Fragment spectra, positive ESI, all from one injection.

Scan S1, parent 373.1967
116.071 = 567 [C5H10NO2+], 129.102 = 283 [C6H13N2O+], 197.129 = 299 [C10H17N2O2+ loss of C7H12O5], 227.139 = 391 [C11H19N2O3+ loss of C6H10O4], 229.155 = 503 [C11H21N2O3+ loss of C6H8O4], 230.139 = 726 [C11H20NO4+ loss of C6H9NO3], 307.165 = 992 [C16H23N2O4+ loss of CH6O3], 330.214 = 390, 355.187 = 999 [C17H27N2O6+ loss of H2O], 373.197 = 223 [C17H29N2O7+ (precursor)]
Interpretation: Composition C17H29N2O7+; not identified further. Retention 83 s.

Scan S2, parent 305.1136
172.076 = 143 [C11H10NO+ loss of C4H7NO4], 200.107 = 992 [C13H14NO+ loss of C2H3NO4], 201.110 = 76, 217.134 = 999 [C13H17N2O+ loss of C2O4], 218.137 = 80, 226.086 = 145 [C14H12NO2+ loss of CH5NO3], 261.123 = 196 [C14H17N2O3+ loss of CO2], 269.092 = 165 [C15H13N2O3+ loss of 2 H2O], 270.076 = 338 [C15H12NO4+ loss of H2O + NH3], 305.113 = 224 [C15H17N2O5+ (precursor)]
Interpretation: Best ion formula, uncertain: C15H17N2O5+. Retention 95 s.

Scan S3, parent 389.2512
110.071 = 121 [C5H8N3+], 116.071 = 135 [C5H10NO2+], 129.102 = 130 [C6H13N2O+], 132.102 = 116 [C6H14NO2+], 148.061 = 182 [C5H10NO4+], 197.128 = 83 [C10H17N2O2+ loss of C6H16N4O3], 241.129 = 154 [C10H17N4O3+ loss of C6H16N2O2], 258.156 = 97 [C10H20N5O3+ loss of C6H13NO2], 276.167 = 856 [C10H22N5O4+ loss of C6H11NO], 389.251 = 999 [C16H33N6O5+ (precursor)]
Interpretation: Ion C16H33N6O5+, likely [M+H]+ of C16H32N6O5; structure open. Retention 114 s.

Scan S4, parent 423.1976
128.107 = 900 [C7H14NO+], 148.061 = 144 [C5H10NO4+], 208.061 = 435 [C10H10NO4+], 238.071 = 145, 244.118 = 199 [C11H18NO5+ loss of C6H13NO5], 261.145 = 286 [C11H21N2O5+ loss of C6H10O5], 303.155 = 800 [C13H23N2O6+ loss of C4H8O4], 339.155 = 999 [C16H23N2O6+ loss of CH8O4], 369.166 = 153 [C17H25N2O7+ loss of 3 H2O], 387.177 = 290 [C17H27N2O8+ loss of 2 H2O]
Interpretation: Ion C17H31N2O10+, likely [M+H]+ of C17H30N2O10; structure open. Likely class: Carboxylic acids and derivatives. Retention 70 s.

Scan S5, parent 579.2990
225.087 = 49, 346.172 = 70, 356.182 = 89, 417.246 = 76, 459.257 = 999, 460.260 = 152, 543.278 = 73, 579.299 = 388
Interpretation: Unknown. Retention 67 s.

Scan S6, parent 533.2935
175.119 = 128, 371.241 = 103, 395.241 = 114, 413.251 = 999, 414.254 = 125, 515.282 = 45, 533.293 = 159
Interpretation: Unassigned. Retention 69 s.

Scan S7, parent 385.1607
166.086 = 65 [C9H12NO2+], 223.108 = 91 [C11H15N2O3+ loss of C6H10O5], 249.124 = 57 [C13H17N2O3+ loss of C4H8O5], 255.113 = 79 [C15H15N2O2+ loss of C2H10O6], 301.119 = 999 [C16H17N2O4+ loss of CH8O4], 302.122 = 114, 331.129 = 163 [C17H19N2O5+ loss of 3 H2O], 349.140 = 133 [C17H21N2O6+ loss of 2 H2O]
Interpretation: Ion C17H25N2O8+, likely [M+H]+ of C17H24N2O8; structure open. Retention 51 s.
Chance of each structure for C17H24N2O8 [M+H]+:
O=C(CNCC(=O)C(O)C(O)C(O)CO)NC(Cc1ccccc1)C(=O)O (in silico) (11%)
other (89%)

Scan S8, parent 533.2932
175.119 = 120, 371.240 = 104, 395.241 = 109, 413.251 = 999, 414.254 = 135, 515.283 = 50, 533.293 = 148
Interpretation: Not annotated. Retention 74 s.

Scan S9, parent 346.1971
102.055 = 65 [C4H8NO2+], 118.086 = 88 [C5H12NO2+], 169.134 = 79 [C9H17N2O+ loss of C6H11NO5], 183.113 = 159 [C9H15N2O2+ loss of C6H13NO4], 199.181 = 52 [C11H23N2O+ loss of C4H5NO5], 201.124 = 999 [C9H17N2O3+ loss of C6H11NO3], 202.127 = 48, 229.119 = 908 [C10H17N2O4+ loss of C5H11NO2], 230.122 = 65, 247.129 = 55 [C10H19N2O5+ loss of C5H9NO]
Interpretation: Ion C15H28N3O6+, likely [M+H]+ of C15H27N3O6; structure open. Retention 79 s.
Chance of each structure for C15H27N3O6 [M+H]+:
Val-Glu-Val, CC(C)C(N)C(=O)NC(CCC(=O)O)C(=O)NC(C(=O)O)C(C)C (10%)
Glu-Val-Val, CC(C)C(NC(=O)C(NC(=O)C(N)CCC(=O)O)C(C)C)C(=O)O (4%)
other (86%)

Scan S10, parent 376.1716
102.055 = 157 [C4H8NO2+], 130.050 = 199 [C5H8NO3+], 132.102 = 196 [C6H14NO2+], 182.045 = 194 [C8H8NO4+ loss of C7H18N2O4], 199.071 = 183 [C8H11N2O4+ loss of C7H15NO4], 217.082 = 999 [C8H13N2O5+ loss of C7H13NO3], 233.129 = 411 [C13H17N2O2+ loss of C2H9NO6], 245.077 = 520 [C9H13N2O6+ loss of C6H13NO2], 256.166 = 156 [C12H22N3O3+ loss of C3H4O5], 312.192 = 242
Interpretation: Ion C15H26N3O8+, likely [M+H]+ of C15H25N3O8; structure open. Retention 72 s.

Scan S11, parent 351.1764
128.107 = 251 [C7H14NO+], 132.102 = 307 [C6H14NO2+], 143.118 = 342 [C7H15N2O+], 150.059 = 140, 173.129 = 769 [C8H17N2O2+ loss of C6H10O6], 185.129 = 327 [C9H17N2O2+ loss of C5H10O6], 189.124 = 505 [C8H17N2O3+ loss of C6H10O5], 201.124 = 132 [C9H17N2O3+ loss of C5H10O5], 231.134 = 833 [C10H19N2O4+ loss of C4H8O4], 267.134 = 999 [C13H19N2O4+ loss of CH8O4]
Interpretation: Ion C14H27N2O8+, likely [M+H]+ of C14H26N2O8; structure open. Retention 50 s.

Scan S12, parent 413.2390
126.055 = 140 [C6H8NO2+], 195.113 = 127 [C10H15N2O2+], 199.108 = 274 [C9H15N2O3+], 211.144 = 104 [C11H19N2O2+], 219.134 = 200 [C9H19N2O4+ loss of C10H14N2O2], 251.137 = 94, 296.161 = 118 [C14H22N3O4+ loss of C5H11NO2], 314.171 = 205 [C14H24N3O5+ loss of C5H9NO], 316.187 = 664 [C14H26N3O5+ loss of C5H7NO], 413.238 = 999 [C19H33N4O6+ (precursor)]
Interpretation: Ion C19H33N4O6+, likely [M+H]+ of C19H32N4O6; structure open. Retention 82 s.
Chance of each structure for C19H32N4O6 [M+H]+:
CC(C)C(NC(=O)C(NC(=O)C1CCCN1C(=O)C1CCCN1)C(C)O)C(=O)O (in silico) (20%)
other (80%)

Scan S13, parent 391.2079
116.071 = 109 [C5H10NO2+], 229.155 = 200 [C11H21N2O3+ loss of C6H10O5], 230.139 = 226 [C11H20NO4+ loss of C6H11NO4], 255.171 = 47 [C13H23N2O3+ loss of C4H8O5], 307.166 = 999 [C16H23N2O4+ loss of CH8O4], 308.169 = 128, 337.176 = 113 [C17H25N2O5+ loss of 3 H2O], 355.187 = 971 [C17H27N2O6+ loss of 2 H2O], 356.190 = 129, 373.198 = 198 [C17H29N2O7+ loss of H2O]
Interpretation: Best ion formula, uncertain: C17H31N2O8+. Retention 66 s.

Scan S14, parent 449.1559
110.071 = 115, 116.071 = 239 [C5H10NO2+], 176.092 = 350 [C7H14NO4+], 185.129 = 121 [C9H17N2O2+], 213.124 = 108 [C10H17N2O3+], 364.187 = 173, 383.124 = 113 [C20H19N2O6+ loss of CH6O3], 413.134 = 157 [C21H21N2O7+ loss of 2 H2O], 431.145 = 436 [C21H23N2O8+ loss of H2O], 449.156 = 999 [C21H25N2O9+ (precursor)]
Interpretation: Best ion formula, uncertain: C21H25N2O9+. Retention 96 s.

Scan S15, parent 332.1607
102.055 = 97 [C4H8NO2+], 142.086 = 73 [C7H12NO2+ loss of C10H10N2O2], 145.076 = 43 [C9H9N2+ loss of C8H13NO4], 173.129 = 185 [C8H17N2O2+ loss of C9H5NO2], 188.092 = 999 [C8H14NO4+ loss of C9H8N2], 189.095 = 56, 201.124 = 68 [C9H17N2O3+ loss of C8H5NO], 332.161 = 202 [C17H22N3O4+ (precursor)]
Interpretation: Best ion formula, uncertain: C17H22N3O4+. Retention 113 s.

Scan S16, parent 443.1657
120.081 = 607 [C8H10N+], 144.081 = 90 [C10H10N+], 162.092 = 999 [C10H12NO+], 246.076 = 147 [C13H12NO4+ loss of C6H15NO6], 263.103 = 213 [C13H15N2O4+ loss of C6H12O6], 281.114 = 315 [C13H17N2O5+ loss of C6H10O5], 305.114 = 98 [C15H17N2O5+ loss of C4H10O5], 323.124 = 529 [C15H19N2O6+ loss of C4H8O4], 359.124 = 483 [C18H19N2O6+ loss of CH8O4], 359.159 = 89
Interpretation: Ion C19H27N2O10+, likely [M+H]+ of C19H26N2O10; structure open. Retention 92 s.

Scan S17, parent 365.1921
128.107 = 975 [C7H14NO+], 132.066 = 81 [C5H10NO3+], 132.102 = 71 [C6H14NO2+], 199.144 = 203 [C10H19N2O2+ loss of C5H10O6], 203.139 = 313 [C9H19N2O3+ loss of C6H10O5], 227.139 = 68 [C11H19N2O3+ loss of C4H10O5], 245.150 = 999 [C11H21N2O4+ loss of C4H8O4], 281.150 = 447 [C14H21N2O4+ loss of CH8O4], 311.161 = 70 [C15H23N2O5+ loss of 3 H2O], 329.171 = 94 [C15H25N2O6+ loss of 2 H2O]
Interpretation: Ion C15H29N2O8+, likely [M+H]+ of C15H28N2O8; structure open. Retention 81 s.

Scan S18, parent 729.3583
124.087 = 365 [C6H10N3+], 227.114 = 999 [C9H15N4O3+], 285.145 = 197, 305.114 = 231, 338.146 = 208 [C14H20N5O5+], 356.157 = 376, 566.294 = 235 [C25H40N7O8+ loss of C9H9NO2], 626.327 = 172 [C28H46N6O10+•], 654.325 = 183 [C32H44N7O8+ loss of C2H5NO2], 729.357 = 862 [C34H49N8O10+ (precursor)]
Interpretation: Ion C34H49N8O10+, likely [M+H]+ of C34H48N8O10; structure open. Likely class: Polypeptides. Retention 97 s.

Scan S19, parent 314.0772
103.039 = 58, 169.134 = 140, 197.129 = 74, 252.077 = 999 [C14H10N3O2+ loss of CH2O3], 253.081 = 93, 278.056 = 72 [C15H8N3O3+ loss of 2 H2O], 296.067 = 358 [C15H10N3O4+ loss of H2O], 314.077 = 343 [C15H12N3O5+ (precursor)]
Interpretation: Ion C15H12N3O5+, likely [M+H]+ of C15H11N3O5; structure open. Retention 101 s.

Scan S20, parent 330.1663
106.050 = 999 [C3H8NO3+], 129.066 = 81 [C5H9N2O2+], 141.066 = 72 [C6H9N2O2+ loss of C8H15NO4], 183.149 = 185 [C10H19N2O+ loss of C4H5NO5], 197.129 = 934 [C10H17N2O2+ loss of C4H7NO4], 211.144 = 75 [C11H19N2O2+ loss of C3H5NO4], 217.119 = 125 [C9H17N2O4+ loss of C5H7NO2], 225.124 = 131 [C11H17N2O3+ loss of C3H7NO3], 229.155 = 188 [C11H21N2O3+ loss of C3H3NO3], 312.156 = 154 [C14H22N3O5+ loss of H2O]
Interpretation: Ion C14H24N3O6+, likely [M+H]+ of C14H23N3O6; structure open. Retention 85 s.

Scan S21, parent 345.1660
133.086 = 576 [C6H13O3+], 177.112 = 170 [C8H17O4+ loss of C7H8N2O3], 201.124 = 239 [C9H17N2O3+ loss of C6H8O4], 224.116 = 177 [C11H16N2O3+•], 229.119 = 172 [C10H17N2O4+ loss of C5H8O3], 255.134 = 151 [C12H19N2O4+ loss of C3H6O3], 267.134 = 486 [C13H19N2O4+ loss of C2H6O3], 327.155 = 287 [C15H23N2O6+ loss of H2O], 327.202 = 177, 345.166 = 999 [C15H25N2O7+ (precursor)]
Interpretation: Best ion formula, uncertain: C15H25N2O7+. Retention 117 s.

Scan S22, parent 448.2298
232.118 = 104 [C10H18NO5+], 286.176 = 97 [C13H24N3O4+ loss of C6H10O5], 309.182 = 70 [C16H25N2O4+ loss of C3H9NO5], 328.187 = 79 [C15H26N3O5+ loss of C4H8O4], 364.187 = 723 [C18H26N3O5+ loss of CH8O4], 365.190 = 82, 376.187 = 83 [C19H26N3O5+ loss of H8O4], 394.198 = 266 [C19H28N3O6+ loss of 3 H2O], 412.208 = 999 [C19H30N3O7+ loss of 2 H2O], 413.212 = 124
Interpretation: Ion C19H34N3O9+, likely [M+H]+ of C19H33N3O9; structure open. Retention 76 s.

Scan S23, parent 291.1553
102.055 = 78 [C4H8NO2+ loss of C8H15NO4], 130.086 = 96 [C6H12NO2+ loss of C6H11NO4], 132.066 = 999 [C5H10NO3+ loss of C7H13NO3], 132.102 = 151 [C6H14NO2+ loss of C6H9NO4], 146.081 = 172 [C6H12NO3+ loss of C6H11NO3], 176.071 = 83 [C10H10NO2+ loss of C2H13NO4], 199.144 = 70 [C10H19N2O2+ loss of C2H4O4], 245.150 = 375 [C11H21N2O4+ loss of CH2O2], 251.100 = 292, 291.155 = 173 [C12H23N2O6+ (precursor)]
Interpretation: Ion C12H23N2O6+, likely [M+H]+ of C12H22N2O6; structure open. Retention 56 s.

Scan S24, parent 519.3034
147.113 = 279 [C6H15N2O2+], 183.149 = 252 [C10H19N2O+], 357.250 = 957 [C17H33N4O4+ loss of C6H10O5], 381.250 = 495, 435.260 = 252, 436.208 = 353, 447.261 = 460, 465.271 = 999 [C23H37N4O6+ loss of 3 H2O], 483.282 = 373 [C23H39N4O7+ loss of 2 H2O], 484.229 = 414
Interpretation: Ion C23H43N4O9+, likely [M+H]+ of C23H42N4O9; structure open. Retention 107 s.

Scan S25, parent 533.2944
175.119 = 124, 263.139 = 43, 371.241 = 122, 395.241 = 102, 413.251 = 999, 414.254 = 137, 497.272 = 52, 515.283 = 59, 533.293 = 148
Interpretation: Not annotated. Retention 80 s.

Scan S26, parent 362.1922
132.102 = 155 [C6H14NO2+], 140.071 = 165 [C7H10NO2+], 168.066 = 133 [C8H10NO3+ loss of C7H18N2O4], 185.092 = 154 [C8H13N2O3+ loss of C7H15NO4], 187.144 = 228 [C9H19N2O2+ loss of C6H9NO5], 203.103 = 999 [C8H15N2O4+ loss of C7H13NO3], 215.139 = 147 [C10H19N2O3+ loss of C5H9NO4], 231.098 = 679 [C9H15N2O5+ loss of C6H13NO2], 243.134 = 159 [C11H19N2O4+ loss of C4H9NO3], 345.166 = 122 [C15H25N2O7+ loss of NH3]
Interpretation: Ion C15H28N3O7+, likely [M+H]+ of C15H27N3O7; structure open. Retention 61 s.

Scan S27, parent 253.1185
120.081 = 345 [C8H10N+ loss of C4H7NO4], 166.086 = 999 [C9H12NO2+ loss of C3H5NO2], 167.090 = 49, 206.118 = 107, 207.113 = 304 [C11H15N2O2+ loss of CH2O2], 235.108 = 79 [C12H15N2O3+ loss of H2O], 253.118 = 152 [C12H17N2O4+ (precursor)]
Interpretation: Level 3: C12H16N2O4 | [M+H]+ | Ser-phe or isomer | c1cccc(CC(NC(=O)C(N)CO)C(=O)O)c1. Retention 51 s.

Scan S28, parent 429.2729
169.134 = 693 [C9H17N2O+], 183.149 = 550 [C10H19N2O+], 187.108 = 197 [C8H15N2O3+], 197.129 = 999 [C10H17N2O2+], 211.144 = 894 [C11H19N2O2+], 215.139 = 175 [C10H19N2O3+], 310.213 = 245 [C16H28N3O3+ loss of C4H9NO3], 329.182 = 204 [C14H25N4O5+ loss of C6H12O], 330.203 = 828 [C15H28N3O5+ loss of C5H9NO], 429.274 = 298 [C20H37N4O6+ (precursor)]
Interpretation: Composition C20H37N4O6+; not identified further. Retention 93 s.

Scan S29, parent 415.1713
102.055 = 177 [C4H8NO2+], 120.081 = 176 [C8H10N+], 166.086 = 999 [C9H12NO2+], 207.113 = 200 [C11H15N2O2+], 231.113 = 342 [C13H15N2O2+ loss of C5H12O7], 235.108 = 168 [C12H15N2O3+ loss of C6H12O6], 253.118 = 787 [C12H17N2O4+ loss of C6H10O5], 277.119 = 693 [C14H17N2O4+ loss of C4H10O5], 295.129 = 306 [C14H19N2O5+ loss of C4H8O4], 331.129 = 301 [C17H19N2O5+ loss of CH8O4]
Interpretation: Ion C18H27N2O9+, likely [M+H]+ of C18H26N2O9; structure open. Likely class: Carboxylic acids and derivatives. Retention 95 s.

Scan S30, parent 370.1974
110.072 = 70 [C5H8N3+], 130.050 = 132 [C5H8NO3+], 147.077 = 172 [C5H11N2O3+], 167.154 = 999 [C10H19N2+], 168.158 = 66, 195.149 = 975 [C11H19N2O+ loss of C6H9NO5], 197.128 = 85 [C10H17N2O2+ loss of C7H11NO4], 223.144 = 948 [C12H19N2O2+ loss of C5H9NO4], 273.145 = 388 [C12H21N2O5+ loss of C5H7NO], 370.197 = 551 [C17H28N3O6+ (precursor)]
Interpretation: Ion C17H28N3O6+, likely [M+H]+ of C17H27N3O6; structure open. Retention 83 s.

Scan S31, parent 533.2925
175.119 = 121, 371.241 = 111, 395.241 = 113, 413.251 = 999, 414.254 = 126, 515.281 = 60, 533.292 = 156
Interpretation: Not annotated. Retention 85 s.

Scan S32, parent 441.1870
112.076 = 897 [C6H10NO+], 232.118 = 59 [C10H18NO5+], 245.113 = 88 [C10H17N2O5+ loss of C10H12O4], 275.139 = 71 [C15H19N2O3+ loss of C5H10O6], 279.134 = 392 [C14H19N2O4+ loss of C6H10O5], 303.134 = 57 [C16H19N2O4+ loss of C4H10O5], 321.145 = 999 [C16H21N2O5+ loss of C4H8O4], 322.148 = 122, 405.166 = 728 [C20H25N2O7+ loss of 2 H2O], 406.169 = 119
Interpretation: Ion C20H29N2O9+, likely [M+H]+ of C20H28N2O9; structure open. Retention 96 s.

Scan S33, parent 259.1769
128.082 = 685 [C5H10N3O+ loss of C6H13NO2], 146.093 = 339 [C5H12N3O2+ loss of C6H11NO], 154.123 = 98 [C9H16NO+ loss of C2H7N3O2], 200.128 = 690 [C10H18NO3+ loss of CH5N3], 201.132 = 40, 259.177 = 999 [C11H23N4O3+ (precursor)]
Interpretation: Ion C11H23N4O3+, likely [M+H]+ of C11H22N4O3; structure open. Retention 105 s.

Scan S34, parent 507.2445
112.076 = 350 [C6H10NO+], 136.076 = 316 [C8H10NO+], 169.134 = 495 [C9H17N2O+], 197.129 = 850 [C10H17N2O2+], 211.144 = 322 [C11H19N2O2+], 233.129 = 636 [C13H17N2O2+], 247.129 = 331 [C10H19N2O5+], 261.124 = 756 [C14H17N2O3+], 344.182 = 999 [C15H26N3O6+ loss of C9H9NO2], 507.245 = 506 [C24H35N4O8+ (precursor)]
Interpretation: Ion C24H35N4O8+, likely [M+H]+ of C24H34N4O8; structure open. Likely class: Polypeptides. Retention 103 s.
Chance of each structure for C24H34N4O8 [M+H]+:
CC(C)C(NC(=O)C1CCCN1C(=O)C(N)Cc1ccc(O)cc1)C(=O)NC(CCC(=O)O)C(=O)O (in silico) (16%)
other (84%)

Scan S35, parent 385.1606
120.081 = 237 [C8H10N+], 166.087 = 999 [C9H12NO2+], 177.102 = 278 [C10H13N2O+], 201.102 = 189 [C12H13N2O+ loss of C5H12O7], 219.113 = 227 [C12H15N2O2+ loss of C5H10O6], 223.108 = 481 [C11H15N2O3+ loss of C6H10O5], 247.108 = 130 [C13H15N2O3+ loss of C4H10O5], 255.113 = 76 [C15H15N2O2+ loss of C2H10O6], 265.119 = 631 [C13H17N2O4+ loss of C4H8O4], 301.119 = 455 [C16H17N2O4+ loss of CH8O4]
Interpretation: Ion C17H25N2O8+, likely [M+H]+ of C17H24N2O8; structure open. Retention 78 s.

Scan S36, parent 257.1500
112.076 = 999 [C6H10NO+ loss of C6H11NO3], 140.071 = 247 [C7H10NO2+ loss of C5H11NO2], 211.144 = 44 [C11H19N2O2+ loss of CH2O2], 257.150 = 188 [C12H21N2O4+ (precursor)]
Interpretation: Composition C12H21N2O4+; not identified further. Likely class: Carboxylic acids and derivatives. Retention 108 s.

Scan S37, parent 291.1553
132.066 = 999 [C5H10NO3+ loss of C7H13NO3], 132.102 = 47 [C6H14NO2+ loss of C6H9NO4], 188.071 = 45 [C11H10NO2+ loss of CH13NO4], 245.150 = 226 [C11H21N2O4+ loss of CH2O2], 291.155 = 121 [C12H23N2O6+ (precursor)]
Interpretation: Ion C12H23N2O6+, likely [M+H]+ of C12H22N2O6; structure open. Retention 98 s.

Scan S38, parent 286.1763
127.087 = 999 [C6H11N2O+ loss of C7H13NO3], 155.082 = 745 [C7H11N2O2+ loss of C6H13NO2], 169.134 = 309 [C9H17N2O+ loss of C4H7NO3], 183.149 = 812 [C10H19N2O+ loss of C3H5NO3], 189.124 = 171 [C8H17N2O3+ loss of C5H7NO], 197.129 = 176 [C10H17N2O2+ loss of C3H7NO2], 211.108 = 533 [C10H15N2O3+ loss of C3H9NO], 211.144 = 249 [C11H19N2O2+ loss of C2H5NO2], 229.155 = 267 [C11H21N2O3+ loss of C2H3NO], 286.176 = 495 [C13H24N3O4+ (precursor)]
Interpretation: Ion C13H24N3O4+, likely [M+H]+ of C13H23N3O4; structure open. Retention 69 s.

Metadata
Sample origin: Rhodococcus sp. OK519
MS platform: Q Exactive
Run details: medium: R2A; strain: Rhodococcus sp. OK519; material: culture supernatant; method: C18 reverse phase, positive mode, Q Exactive; extract: methanol-water (1:1)
Dataset: Populus trees 153 microbial isolates
